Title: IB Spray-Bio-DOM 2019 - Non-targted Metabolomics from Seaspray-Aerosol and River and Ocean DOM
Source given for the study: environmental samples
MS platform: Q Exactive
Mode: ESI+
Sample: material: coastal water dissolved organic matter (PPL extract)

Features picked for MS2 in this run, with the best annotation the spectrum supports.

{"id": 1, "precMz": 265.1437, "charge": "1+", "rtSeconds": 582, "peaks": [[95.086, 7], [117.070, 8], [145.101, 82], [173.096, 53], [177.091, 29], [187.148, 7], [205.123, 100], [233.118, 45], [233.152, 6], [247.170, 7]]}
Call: Composition C15H21O4+; not identified further.
Peaks:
- m/z 95.086 C7H11+
- m/z 117.070 C9H9+
- m/z 145.101 C11H13+
- m/z 173.096 C12H13O+ loss of C3H8O3
- m/z 177.091 C11H13O2+ loss of C4H8O2
- m/z 187.148 C14H19+ loss of CH2O4
- m/z 205.123 C13H17O2+ loss of C2H4O2
- m/z 233.118 C14H17O3+ loss of CH4O

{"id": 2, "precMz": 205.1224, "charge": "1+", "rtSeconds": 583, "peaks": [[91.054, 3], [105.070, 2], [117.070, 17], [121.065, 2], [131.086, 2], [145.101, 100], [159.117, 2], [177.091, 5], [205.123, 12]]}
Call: Composition C13H17O2+; not identified further. Co-elutes with 1, which gives this ion as a fragment: possibly formed in the source.
Peaks:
- m/z 117.070 C9H9+ loss of C4H8O2
- m/z 145.101 C11H13+ loss of C2H4O2
- m/z 177.091 C11H13O2+ loss of C2H4
- m/z 205.123 C13H17O2+ precursor

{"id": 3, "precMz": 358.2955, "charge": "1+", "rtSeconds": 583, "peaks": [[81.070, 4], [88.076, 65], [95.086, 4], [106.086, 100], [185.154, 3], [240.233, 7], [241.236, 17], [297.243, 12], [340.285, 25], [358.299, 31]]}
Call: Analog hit: Lauryl diethanolamide | CCCCCCCCCCCC(=O)N(CCO)CCO | [M+H]+ | delta +70.0419 | +C4H6O. Ion C20H40NO4+, neutral C20H39NO4. Treat the relationship as a lead only.
Peaks:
- m/z 81.070 C6H9+
- m/z 88.076 C4H10NO+
- m/z 95.086 C7H11+
- m/z 106.086 C4H12NO2+
- m/z 297.243 C18H33O3+ loss of C2H7NO
- m/z 340.285 C20H38NO3+ loss of H2O
- m/z 358.299 C20H40NO4+ precursor

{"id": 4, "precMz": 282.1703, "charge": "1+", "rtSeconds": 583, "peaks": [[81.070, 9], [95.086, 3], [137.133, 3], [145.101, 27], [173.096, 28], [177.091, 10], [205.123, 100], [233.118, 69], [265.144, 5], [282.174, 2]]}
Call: Composition C15H24NO4+; not identified further.
Peaks:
- m/z 81.070 C6H9+
- m/z 145.101 C11H13+
- m/z 173.096 C12H13O+
- m/z 177.091 C11H13O2+
- m/z 205.123 C13H17O2+ loss of C2H7NO2
- m/z 233.118 C14H17O3+ loss of CH7NO
- m/z 265.144 C15H21O4+ loss of NH3

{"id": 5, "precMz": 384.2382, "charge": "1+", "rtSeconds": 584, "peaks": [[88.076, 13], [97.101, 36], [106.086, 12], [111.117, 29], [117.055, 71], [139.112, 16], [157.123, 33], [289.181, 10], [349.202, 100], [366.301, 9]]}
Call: Ion C20H34NO6+, likely [M+NH4]+ of C20H30O6; structure open.
Peaks:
- m/z 97.101 C7H13+
- m/z 111.117 C8H15+
- m/z 117.055 C5H9O3+
- m/z 139.112 C9H15O+
- m/z 157.123 C9H17O2+
- m/z 289.181 C18H25O3+ loss of C2H9NO3
- m/z 349.202 C20H29O5+ loss of H2O + NH3

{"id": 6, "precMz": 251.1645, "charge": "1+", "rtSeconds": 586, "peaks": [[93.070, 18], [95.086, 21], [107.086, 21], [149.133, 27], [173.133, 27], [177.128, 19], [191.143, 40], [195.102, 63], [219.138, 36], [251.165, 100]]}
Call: Ion C15H23O3+, likely [M+H]+ of C15H22O3; structure open.
Peaks:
- m/z 93.070 C7H9+
- m/z 95.086 C7H11+
- m/z 107.086 C8H11+
- m/z 149.133 C11H17+
- m/z 173.133 C13H17+ loss of C2H6O3
- m/z 177.128 C12H17O+ loss of C3H6O2
- m/z 191.143 C13H19O+ loss of C2H4O2
- m/z 195.102 C11H15O3+ loss of C4H8
- m/z 219.138 C14H19O2+ loss of CH4O
- m/z 251.165 C15H23O3+ precursor

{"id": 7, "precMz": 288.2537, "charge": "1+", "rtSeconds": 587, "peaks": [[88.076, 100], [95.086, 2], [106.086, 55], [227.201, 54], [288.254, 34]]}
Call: Putatively Lauryl diethanolamide (C16H33NO3, [M+H]+): CCCCCCCCCCCC(=O)N(CCO)CCO Chain, branch and double-bond positions are not determined.
Peaks:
- m/z 88.076 C4H10NO+
- m/z 95.086 C7H11+
- m/z 106.086 C4H12NO2+
- m/z 227.201 C14H27O2+ loss of C2H7NO
- m/z 288.254 C16H34NO3+ precursor

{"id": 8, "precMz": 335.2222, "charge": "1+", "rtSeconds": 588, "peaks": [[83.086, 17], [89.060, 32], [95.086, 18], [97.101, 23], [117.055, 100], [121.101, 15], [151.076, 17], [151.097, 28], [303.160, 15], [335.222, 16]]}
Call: Composition C20H31O4+; not identified further.
Peaks:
- m/z 83.086 C6H11+
- m/z 95.086 C7H11+
- m/z 97.101 C7H13+
- m/z 117.055 C5H9O3+
- m/z 121.101 C9H13+
- m/z 151.076 C9H11O2+
- m/z 151.097 C6H15O4+
- m/z 335.222 C20H31O4+ precursor
